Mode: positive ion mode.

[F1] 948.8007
abundant (>33%): m/z 948.7997 [C61H106NO6+ (precursor)]
less abundant (8-33%): m/z 627.5352 [C41H71O4+], 603.5352 [C39H71O4+]
low abundance (<8%): m/z 625.5199 [C41H69O4+], 931.7758 [C61H103O6+ (NH3 lost)], 651.5359 [C43H71O4+], 577.5189 [C37H69O4+], 647.5040 [C43H67O4+], 601.5170 [C39H69O4+], 341.3055 [C21H41O3+]
Result: triacylglycerol; TG 58:8; C61H102O6; [M+NH4]+. It comes off at 10.4 min.

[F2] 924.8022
abundant (>33%): m/z 924.8004 [C59H106NO6+ (precursor)], 603.5341 [C39H71O4+], 625.5186 [C41H69O4+], 907.7751 [C59H103O6+ (NH3 lost)], 651.5347 [C43H71O4+], 577.5189 [C37H69O4+]
less abundant (8-33%): m/z 339.2896 [C21H39O3+], 627.5338 [C41H71O4+], 313.2536 [C22H33O+], 601.5189 [C39H69O4+]
Result: triacylglycerol; TG 56:6; C59H102O6; [M+NH4]+. It comes off at 10.4 min.

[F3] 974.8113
abundant (>33%): m/z 974.8173 [C63H108NO6+ (precursor)]
less abundant (8-33%): m/z 653.5504 [C43H73O4+], 627.5331 [C41H71O4+]
low abundance (<8%): m/z 957.7899 [C63H105O6+ (NH3 lost)], 629.5491 [C41H73O4+], 673.5195 [C45H69O4+], 701.5499 [C47H73O4+], 651.5327 [C43H71O4+], 625.5156 [C41H69O4+], 341.3046 [C21H41O3+]
Result: Best ion formula, uncertain: C63H108NO6+. It comes off at 10.4 min.

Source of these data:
Species: Homo sapiens
Preparation in this study: Serum lipid extraction.
Method: LC-QTOF positive mode
Material: serum
Clinical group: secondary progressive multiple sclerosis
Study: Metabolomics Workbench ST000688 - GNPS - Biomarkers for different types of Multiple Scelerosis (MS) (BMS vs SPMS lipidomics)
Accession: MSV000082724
